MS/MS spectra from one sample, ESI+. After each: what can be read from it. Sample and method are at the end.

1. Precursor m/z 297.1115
265.0856[100] <C17H13O3+ (CH4O lost)>
297.1103[85] <precursor>
237.0904[41] <C16H13O2+ (C2H4O2 lost)>
181.0490[30] <C9H9O4+>
279.1019[20] <C18H15O3+ (H2O lost)>
281.0796[20] <C17H13O4+ (CH4 lost)>
266.0908[18]
247.0744[17] <C17H11O2+ (CH6O2 lost)>
233.0584[15] <C16H9O2+ (C2H8O2 lost)>
282.0865[10]
ID: Likely formula C18H16O4 ([M+H]+, ion C18H17O4+). (p = 0.91). tR 479 s.
Structure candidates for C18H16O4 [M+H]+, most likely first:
  5-(4-hydroxy-3-methoxyphenyl)-3-methoxynaphthalen-2-ol, COc1cc(-c2cccc3cc(O)c(OC)cc23)ccc1O: 0.50
  2,3-dimethoxy-6-phenylnaphthalene-1,4-diol, COc1c(OC)c(O)c2cc(-c3ccccc3)ccc2c1O: 0.09
  8-(4-hydroxy-3-methoxyphenyl)-3-methoxynaphthalen-2-ol, COc1cc(-c2cccc3cc(OC)c(O)cc23)ccc1O: 0.07
  something else: 0.34

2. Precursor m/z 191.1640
59.0493[100] <C3H7O+>
149.0231[48]
105.9627[23]
150.0266[22]
57.0701[16] <C4H9+>
101.0596[12] <C5H9O2+ (C5H14O lost)>
73.0648[11] <C4H9O+>
174.0916[11]
149.9529[8]
146.0598[8]
ID: Likely formula C10H22O3 ([M+H]+, ion C10H23O3+). (p = 0.90). tR 468 s.
Structure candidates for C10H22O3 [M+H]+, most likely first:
  1-(1-butoxypropan-2-yloxy)propan-2-ol, CCCCOCC(C)OCC(C)O: 0.20
  2-(2-butoxypropoxy)propan-1-ol, CCCCOC(C)COC(C)CO: 0.04
  something else: 0.76

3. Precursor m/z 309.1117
257.0804[100] <C15H13O4+ (C4H4 lost)>
309.1116[74] <precursor>
277.0864[39] <C18H13O3+ (CH4O lost)>
231.0816[29] <C17H11O+ (C2H6O3 lost)>
291.1006[29] <C19H15O3+ (H2O lost)>
249.0912[17] <C17H13O2+ (C2H4O2 lost)>
263.1068[16] <C18H15O2+ (CH2O2 lost)>
211.0753[16] <C14H11O2+ (C5H6O2 lost)>
259.0759[10] <C18H11O2+ (CH6O2 lost)>
227.0705[9] <C14H11O3+ (C5H6O lost)>
ID: Ion formula C19H17O4+; adduct and structure open. (p = 0.97). tR 427 s.

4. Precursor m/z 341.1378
137.0595[100] <C8H9O2+>
291.1009[37] <C19H15O3+ (CH6O2 lost)>
187.0751[25] <C12H11O2+>
189.0905[18] <C12H13O2+>
263.1061[16] <C18H15O2+ (C2H6O3 lost)>
323.1267[14] <C20H19O4+ (H2O lost)>
217.0853[11] <C13H13O3+>
279.1009[10] <C18H15O3+ (C2H6O2 lost)>
341.1378[8] <precursor>
231.0796[8] <C17H11O+>
ID: Ion formula C20H21O5+; adduct and structure open. (p = 1.00). tR 457 s.

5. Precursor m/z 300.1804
151.0388[100] <C8H7O3+>
247.1328[59] <C15H19O3+ (2 H2O + NH3 lost)>
265.1436[48] <C15H21O4+ (H2O + NH3 lost)>
175.0757[44]
203.1071[41] <C13H15O2+ (C2H11NO3 lost)>
159.1168[38] <C12H15+>
229.1223[30] <C15H17O2+ (H9NO3 lost)>
175.1117[29] <C12H15O+>
135.0804[27] <C9H11O+>
217.1228[27] <C14H17O2+ (CH9NO3 lost)>
ID: Likely formula C15H22O5 ([M+NH4]+, ion C15H26NO5+). (p = 0.94). tR 450 s.

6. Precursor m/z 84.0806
84.0807[100] <precursor>
55.0544[51] <C4H7+ (CH3N lost)>
56.0496[17] <C3H6N+ (C2H4 lost)>
67.0542[14] <C5H7+ (NH3 lost)>
75.1053[11]
ID: Ion formula C5H10N+; adduct and structure open. Possibly formed in the source. (p = 1.00). tR 454 s.

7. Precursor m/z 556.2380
137.0594[100] <C8H9O2+>
187.0750[57] <C12H11O2+>
217.0855[41] <C13H13O3+>
323.1266[36]
189.0906[29] <C12H13O2+>
341.1371[25]
291.1008[22] <C19H15O3+>
175.0750[20] <C11H11O2+>
311.1269[19]
263.1059[8] <C18H15O2+>
ID: COc1cc(C(O)C2COC(c3ccc(OC4OC(CO)C(O)C(O)C4O)c(OC)c3)C2CO)ccc1O or a close isomer (C26H34O12, [M+NH4]+). (p = 0.93). tR 459 s.
Structure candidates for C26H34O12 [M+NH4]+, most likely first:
  olivil 4-O-glucopyranoside, COc1cc(CC2(O)COC(c3ccc(OC4OC(CO)C(O)C(O)C4O)c(OC)c3)C2CO)ccc1O: 0.08
  COc1cc(C(O)C2COC(c3ccc(OC4OC(CO)C(O)C(O)C4O)c(OC)c3)C2CO)ccc1O: 0.08
  Olivil 4'-O-glucoside, COc1cc(C2OCC(O)(Cc3ccc(OC4OC(CO)C(O)C(O)C4O)c(OC)c3)C2CO)ccc1O: 0.06
  COc1cc2c(cc1O)CC(O)(CO)C(CO)C2c1ccc(OC2OC(CO)C(O)C(O)C2O)c(OC)c1: 0.05
  Tanegoside (Not validated), COc1cc(C2OCC(C(OC3OC(CO)C(O)C(O)C3O)c3ccc(O)c(OC)c3)C2CO)ccc1O: 0.04
  something else: 0.69

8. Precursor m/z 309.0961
139.0387[100] <C7H7O3+>
165.0545[85] <C9H9O3+>
147.0434[46] <C9H7O2+>
123.0438[46] <C7H7O2+>
257.0814[42]
277.0851[11]
140.0420[10]
163.0384[9] <C9H7O3+>
81.0333[8] <C5H5O+>
227.0685[8] <C14H11O3+ (CH6O4 lost)>
ID: Likely formula C15H16O7 ([M+H]+, ion C15H17O7+). (p = 0.95). tR 437 s.

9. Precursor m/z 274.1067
239.0699[100] <C15H11O3+ (H2O + NH3 lost)>
211.0751[93] <C14H11O2+ (CH5NO2 lost)>
215.0699[32] <C13H11O3+ (C2H5NO lost)>
149.0232[32] <C8H5O3+>
183.0800[24] <C13H11O+ (C2H5NO3 lost)>
197.0593[18] <C13H9O2+ (C2H7NO2 lost)>
151.0387[13] <C8H7O3+>
213.0913[11] <C14H13O2+ (CH3NO2 lost)>
133.0282[10] <C8H5O2+>
175.0392[8] <C10H7O3+ (C5H9NO lost)>
ID: Likely formula C15H12O4 ([M+NH4]+, ion C15H16NO4+). (p = 0.92). tR 473 s.

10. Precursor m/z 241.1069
195.0652[100] <C10H11O4+ (C2H6O lost)>
151.0756[60] <C9H11O2+ (C3H6O3 lost)>
181.0856[58] <C10H13O3+ (C2H4O2 lost)>
151.0388[56] <C8H7O3+ (C4H10O2 lost)>
167.0702[52] <C9H11O3+ (C3H6O2 lost)>
125.0596[50] <C7H9O2+>
165.0548[35] <C9H9O3+ (C3H8O2 lost)>
223.0967[32] <C12H15O4+ (H2O lost)>
137.0233[27] <C7H5O3+>
197.0441[27] <C9H9O5+ (C3H8 lost)>
ID: Likely formula C12H16O5 ([M+H]+, ion C12H17O5+). (p = 0.91). tR 431 s.

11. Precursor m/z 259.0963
175.0389[100] <C10H7O3+ (C5H8O lost)>
133.0280[73] <C8H5O2+>
161.0235[24] <C9H5O3+ (C6H10O lost)>
213.0911[23] <C14H13O2+ (CH2O2 lost)>
149.0233[19] <C8H5O3+>
173.0228[19]
69.0698[19] <C5H9+>
163.0390[18] <C9H7O3+ (C6H8O lost)>
241.0868[17] <C15H13O3+ (H2O lost)>
259.0957[10] <precursor>
ID: Ion formula C15H15O4+; adduct and structure open. (p = 1.00). tR 465 s.

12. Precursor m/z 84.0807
84.0808[100] <precursor>
56.0497[16] <C3H6N+ (C2H4 lost)>
67.0166[15]
55.0544[12] <C4H7+ (CH3N lost)>
80.0988[11]
ID: Ion formula C5H10N+; adduct and structure open. (p = 1.00). tR 432 s.

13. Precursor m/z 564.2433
271.0959[100] <C16H15O4+>
137.0596[36] <C8H9O2+>
167.0701[20] <C9H11O3+>
297.1114[12] <C18H17O4+>
149.0593[11] <C9H9O2+>
165.0542[9] <C9H9O3+>
221.0591[7] <C15H9O2+>
191.0701[6] <C11H11O3+>
272.1001[6]
301.1074[6] <C17H17O5+>
ID: Likely formula C28H34O11 ([M+NH4]+, ion C28H38NO11+). (p = 0.96). tR 462 s.

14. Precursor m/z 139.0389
95.0490[100] <C6H7O+ (CO2 lost)>
111.0439[89] <C6H7O2+ (CO lost)>
139.0388[69] <precursor>
56.9650[54]
121.0281[49] <C7H5O2+ (H2O lost)>
93.0333[37] <C6H5O+ (CH2O2 lost)>
98.9611[36]
65.0386[30] <C5H5+ (C2H2O3 lost)>
83.0490[27] <C5H7O+ (C2O2 lost)>
112.0391[17]
ID: Ion formula C7H7O3+; adduct and structure open. (p = 1.00). tR 460 s.

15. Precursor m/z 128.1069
83.0855[100] <C6H11+ (CH3NO lost)>
55.0545[92] <C4H7+ (C3H7NO lost)>
128.1068[71] <precursor>
69.0699[62] <C5H9+ (C2H5NO lost)>
71.0491[36] <C4H7O+ (C3H7N lost)>
111.0801[32] <C7H11O+ (NH3 lost)>
109.1010[29]
81.0695[28] <C6H9+ (CH5NO lost)>
67.0542[21] <C5H7+ (C2H7NO lost)>
59.0492[20] <C3H7O+ (C4H7N lost)>
ID: Ion formula C7H14NO+; adduct and structure open. (p = 0.99). tR 468 s.

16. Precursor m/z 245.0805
149.0232[100] <C8H5O3+ (C6H8O lost)>
227.0699[33] <C14H11O3+ (H2O lost)>
201.0544[15] <C12H9O3+ (C2H4O lost)>
97.0647[15] <C6H9O+>
203.0701[13] <C12H11O3+ (C2H2O lost)>
185.0596[11] <C12H9O2+ (C2H4O2 lost)>
171.0807[7] <C12H11O+ (C2H2O3 lost)>
150.0269[7]
199.0757[6] <C13H11O2+ (CH2O2 lost)>
228.0740[2]
ID: Likely formula C14H12O4 ([M+H]+, ion C14H13O4+). (p = 0.74). tR 473 s.

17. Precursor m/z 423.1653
167.0701[100] <C9H11O3+>
151.0388[92] <C8H7O3+>
179.0700[80] <C10H11O3+>
125.0594[70] <C7H9O2+>
197.0804[53] <C10H13O4+>
137.0597[51] <C8H9O2+>
341.1382[46] <C20H21O5+ (CH6O4 lost)>
309.1118[29] <C19H17O4+>
187.0756[28] <C12H11O2+>
175.0750[11] <C11H11O2+>
ID: Ion formula C21H27O9+; adduct and structure open. (p = 0.99). tR 466 s.

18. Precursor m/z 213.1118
167.0700[100] <C9H11O3+ (C2H6O lost)>
107.0490[40] <C7H7O+>
163.0751[30] <C10H11O2+ (CH6O2 lost)>
195.1015[21] <C11H15O3+ (H2O lost)>
135.0803[19] <C9H11O+ (C2H6O3 lost)>
125.0596[9] <C7H9O2+ (C4H8O2 lost)>
154.0260[9]
168.0733[8]
95.0490[8] <C6H7O+>
169.0493[7] <C8H9O4+ (C3H8 lost)>
ID: Ion formula C11H17O4+; adduct and structure open. (p = 1.00). tR 475 s.

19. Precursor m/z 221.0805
191.0700[100] <C11H11O3+ (CH2O lost)>
201.0656[14]
203.0702[11] <C12H11O3+ (H2O lost)>
173.0596[11] <C11H9O2+ (CH4O2 lost)>
176.0465[10]
192.0734[7]
175.0754[6] <C11H11O2+ (CH2O2 lost)>
159.0441[3]
131.0491[3]
161.0600[2]
ID: Ion formula C12H13O4+; adduct and structure open. (p = 1.00). tR 473 s.

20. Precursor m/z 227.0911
181.0493[100] <C9H9O4+ (C2H6O lost)>
155.0701[74] <C8H11O3+ (C3H4O2 lost)>
140.0466[60]
209.0805[33] <C11H13O4+ (H2O lost)>
125.0960[22] <C8H13O+>
73.0283[20] <C3H5O2+>
186.0073[13]
149.0960[13] <C10H13O+ (CH2O4 lost)>
123.0439[12] <C7H7O2+>
145.9296[11]
ID: Likely formula C11H14O5 ([M+H]+, ion C11H15O5+). (p = 0.95). tR 445 s.
Structure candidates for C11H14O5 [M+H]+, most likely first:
  COc1cc(C(=O)CCO)cc(OC)c1O: 0.40
  something else: 0.60

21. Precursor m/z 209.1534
125.0959[100] <C8H13O+ (C5H8O lost)>
149.0961[76] <C10H13O+ (C3H8O lost)>
191.1423[72] <C13H19O+ (H2O lost)>
149.0596[71]
209.1530[69] <precursor>
59.0493[66] <C3H7O+>
84.9595[63]
191.0700[52]
151.1113[44] <C10H15O+ (C3H6O lost)>
177.0543[43]
ID: Ion formula C13H21O2+; adduct and structure open. (p = 1.00). tR 437 s.

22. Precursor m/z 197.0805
147.0439[100] <C9H7O2+ (CH6O2 lost)>
151.0388[84] <C8H7O3+ (C2H6O lost)>
179.0701[55] <C10H11O3+ (H2O lost)>
125.0596[30] <C7H9O2+ (C3H4O2 lost)>
151.0751[23] <C9H11O2+ (CH2O2 lost)>
73.0284[15] <C3H5O2+>
137.0594[12] <C8H9O2+ (C2H4O2 lost)>
197.0806[11] <precursor>
148.0471[6]
152.0421[6]
ID: Likely formula C10H12O4 ([M+H]+, ion C10H13O4+). (p = 0.98). tR 451 s.
Structure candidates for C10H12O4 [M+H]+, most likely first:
  beta-Hydroxypropiovanillone, COc1cc(C(=O)CCO)ccc1O: 0.49
  2,4'-dihydroxy-3'-methoxypropiophenone, COc1cc(C(=O)C(C)O)ccc1O: 0.10
  something else: 0.41

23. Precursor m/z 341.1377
137.0596[100] <C8H9O2+>
291.1011[47] <C19H15O3+ (CH6O2 lost)>
187.0751[36] <C12H11O2+>
189.0907[28] <C12H13O2+>
263.1063[22] <C18H15O2+ (C2H6O3 lost)>
217.0856[21] <C13H13O3+>
323.1271[20] <C20H19O4+ (H2O lost)>
279.1012[16] <C18H15O3+ (C2H6O2 lost)>
231.0800[11] <C17H11O+>
296.1035[11]
ID: Ion formula C20H21O5+; adduct and structure open. (p = 1.00). tR 479 s.

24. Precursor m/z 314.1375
91.0541[100] <C7H7+>
149.0232[46] <C8H5O3+>
296.1271[26] <C18H18NO3+ (H2O lost)>
261.0902[19] <C18H13O2+ (2 H2O + NH3 lost)>
151.0389[19] <C8H7O3+>
241.0859[18] <C15H13O3+ (C3H7NO lost)>
92.0574[12]
279.1017[8] <C18H15O3+ (H2O + NH3 lost)>
240.0645[8] <C14H10NO3+ (C4H10O lost)>
213.0542[7] <C13H9O3+>
ID: Ion formula C18H20NO4+; adduct and structure open. (p = 0.95). tR 470 s.

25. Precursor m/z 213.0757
167.0700[100] <C9H11O3+ (CH2O2 lost)>
195.0283[17]
84.9595[15]
194.0526[14]
154.9667[13]
107.0490[12] <C7H7O+>
151.0755[10] <C9H11O2+ (CH2O3 lost)>
168.0743[8]
151.0397[6] <C8H7O3+ (C2H6O2 lost)>
177.0916[4]
ID: Likely formula C10H12O5 ([M+H]+, ion C10H13O5+). (p = 0.97). tR 441 s.
Structure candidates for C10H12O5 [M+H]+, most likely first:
  Danielone, COc1cc(C(=O)CO)cc(OC)c1O: 0.15
  COc1cc(CC(=O)O)cc(OC)c1O: 0.04
  something else: 0.81

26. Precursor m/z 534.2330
137.0595[100] <C8H9O2+>
271.0960[47] <C16H15O4+>
297.1115[18] <C18H17O4+>
285.1116[11] <C17H17O4+>
149.0596[10] <C9H9O2+>
167.0700[8] <C9H11O3+>
147.0440[7] <C9H7O2+>
265.0851[7] <C17H13O3+>
161.0595[6] <C10H9O2+>
315.1214[5] <C18H19O5+>
ID: Likely formula C27H32O10 ([M+NH4]+, ion C27H36NO10+). (p = 0.98). tR 473 s.
Structure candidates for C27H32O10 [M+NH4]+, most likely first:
  COc1cc(C(O)C(CO)Oc2ccc(C(O)C(CO)c3ccc(O)c(OC)c3)cc2OC)ccc1O: 0.44
  COc1cc(C(O)C(CO)Oc2ccc(C(O)C(CO)Oc3ccccc3OC)cc2OC)ccc1O: 0.06
  something else: 0.50

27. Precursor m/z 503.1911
137.0596[100] <C8H9O2+>
187.0751[25] <C12H11O2+>
291.1010[23] <C19H15O3+>
323.1272[21] <C20H19O4+>
151.0751[17] <C9H11O2+>
85.0284[16] <C4H5O2+>
189.0910[15] <C12H13O2+>
201.0907[14] <C13H13O2+>
217.0857[14] <C13H13O3+>
311.1273[10] <C19H19O4+>
ID: Ion formula C26H31O10+; adduct and structure open. (p = 0.99). tR 451 s.

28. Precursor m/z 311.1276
137.0595[100] <C8H9O2+>
149.0595[37] <C9H9O2+>
279.1012[29] <C18H15O3+ (CH4O lost)>
311.1266[16] <precursor>
251.1064[11] <C17H15O2+ (C2H4O2 lost)>
187.0751[8] <C12H11O2+>
191.0338[8] <C10H7O4+>
229.0853[8] <C14H13O3+ (C5H6O lost)>
247.0751[7] <C17H11O2+ (C2H8O2 lost)>
225.0067[6]
ID: Ion formula C19H19O4+; adduct and structure open. (p = 0.99). tR 475 s.

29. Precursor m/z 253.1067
187.0749[100] <C12H11O2+ (CH6O3 lost)>
175.0755[31] <C11H11O2+ (C2H6O3 lost)>
211.1441[10]
149.0235[8] <C8H5O3+>
188.0781[8]
235.0943[6] <C13H15O4+ (H2O lost)>
189.0555[6] <C11H9O3+ (C2H8O2 lost)>
207.1344[6]
101.0596[6] <C5H9O2+>
86.0963[5]
ID: Likely formula C13H16O5 ([M+H]+, ion C13H17O5+). (p = 0.93). tR 454 s.

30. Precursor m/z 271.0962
211.0750[100] <C14H11O2+ (C2H4O2 lost)>
271.0953[82] <precursor>
183.0802[79] <C13H11O+ (C3H4O3 lost)>
165.0696[63] <C13H9+>
193.0645[33] <C14H9O+ (C2H6O3 lost)>
137.0595[27] <C8H9O2+>
221.0594[26] <C15H9O2+ (CH6O2 lost)>
119.0490[20] <C8H7O+>
239.0697[15] <C15H11O3+ (CH4O lost)>
212.0814[15]
ID: Ion formula C16H15O4+; adduct and structure open. (p = 1.00). tR 477 s.

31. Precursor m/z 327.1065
165.0545[100] <C9H9O3+>
98.9841[18]
123.0439[14] <C7H7O2+>
81.0334[12] <C5H5O+>
139.0752[12] <C8H11O2+>
137.0596[11] <C8H9O2+>
187.0754[9] <C12H11O2+>
189.0912[8] <C12H13O2+>
309.1094[6]
166.0578[6]
ID: Ion formula C15H19O8+; adduct and structure open. (p = 0.94). tR 437 s.

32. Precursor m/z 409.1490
137.0596[100] <C8H9O2+>
153.0547[14] <C8H9O3+>
203.0703[14] <C12H11O3+>
265.0854[13] <C17H13O3+>
277.0848[12] <C18H13O3+>
295.0948[11] <C18H15O4+>
187.0754[11] <C12H11O2+>
151.0388[11] <C8H7O3+>
309.1118[10] <C19H17O4+>
267.1004[10] <C17H15O3+>
ID: Likely formula C20H24O9 ([M+H]+, ion C20H25O9+). (p = 0.97). tR 468 s.

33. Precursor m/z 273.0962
140.0466[100]
155.0702[69] <C8H11O3+>
184.0363[54]
199.0594[35] <C9H11O5+ (C3H6O2 lost)>
123.0441[20] <C7H7O2+>
149.0232[18] <C8H5O3+>
181.0495[15] <C9H9O4+ (C3H8O3 lost)>
95.0489[11] <C6H7O+>
57.0337[4] <C3H5O+>
227.0709[4]
ID: Likely formula C12H16O7 ([M+H]+, ion C12H17O7+). (p = 0.99). tR 451 s.
Structure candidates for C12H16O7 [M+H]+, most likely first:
  COc1cc(C(=O)O)cc(OC)c1OCC(O)CO (in silico): 0.13
  2,3-dihydroxypropyl 4-hydroxy-3,5-dimethoxybenzoate, COc1cc(C(=O)OCC(O)CO)cc(OC)c1O: 0.10
  COc1cc(C(=O)OC(CO)CO)cc(OC)c1O: 0.10
  COc1cc(C(=O)O)cc(OC)c1OC(CO)CO (in silico): 0.03
  something else: 0.64

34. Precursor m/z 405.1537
167.0702[100] <C9H11O3+>
203.0695[20] <C12H11O3+>
161.0593[14] <C10H9O2+>
107.0492[6] <C7H7O+>
297.1124[6] <C18H17O4+>
295.0967[6] <C18H15O4+>
151.0391[5] <C8H7O3+>
175.0760[5] <C11H11O2+>
137.0592[5] <C8H9O2+>
191.0691[4]
ID: Ion formula C21H25O8+; adduct and structure open. (p = 1.00). tR 467 s.

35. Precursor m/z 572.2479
137.0595[100] <C8H9O2+>
187.0750[67] <C12H11O2+>
175.0755[26] <C11H11O2+>
151.0392[23] <C8H7O3+>
189.0910[20] <C12H13O2+>
217.0857[16] <C13H13O3+>
161.0597[15] <C10H9O2+>
147.0440[8] <C9H7O2+>
233.0806[8] <C13H13O4+>
143.0488[7] <C10H7O+>
ID: Likely formula C30H34O10 ([M+NH4]+, ion C30H38NO10+). (p = 0.94). tR 444 s.

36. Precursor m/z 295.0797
157.0494[100] <C7H9O4+>
115.0390[26] <C5H7O3+>
129.0182[20] <C5H5O4+>
149.0233[16] <C8H5O3+>
158.0527[12]
247.0603[10]
225.0909[4]
243.1008[4]
197.0965[4]
171.1377[4]
ID: Likely formula C12H16O7 ([M+Na]+, ion C12H16NaO7+). This ion alone may not settle the call. (p = 0.93). tR 451 s.

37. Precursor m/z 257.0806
137.0596[100] <C8H9O2+>
257.0803[78] <precursor>
133.0646[53] <C9H9O+>
123.0437[37] <C7H7O2+>
211.0746[31] <C14H11O2+ (CH2O2 lost)>
149.0599[30] <C9H9O2+>
137.0233[28] <C7H5O3+>
163.0753[24]
239.0705[24] <C15H11O3+ (H2O lost)>
165.0911[22]
ID: Ion formula C15H13O4+; adduct and structure open. (p = 1.00). tR 431 s.

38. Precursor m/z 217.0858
187.0750[100] <C12H11O2+ (CH2O lost)>
189.0906[59] <C12H13O2+ (CO lost)>
155.0700[34]
173.0805[29]
174.0673[18]
111.0439[17] <C6H7O2+>
217.0854[15] <precursor>
129.0697[9] <C10H9+ (C3H4O3 lost)>
157.0645[9] <C11H9O+ (C2H4O2 lost)>
188.0785[9]
ID: Ion formula C13H13O3+; adduct and structure open. (p = 1.00). tR 476 s.

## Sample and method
The study covers: Bacteria, Fungi
Instrument: Q Exactive Plus
Preparation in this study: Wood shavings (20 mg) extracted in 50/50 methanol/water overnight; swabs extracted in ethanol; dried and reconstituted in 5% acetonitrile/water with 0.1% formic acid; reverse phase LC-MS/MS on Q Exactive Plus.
This injection: extract: 50% methanol soak; method: reverse phase LC-MS/MS, Q Exactive Plus; material: wood shavings extract
Data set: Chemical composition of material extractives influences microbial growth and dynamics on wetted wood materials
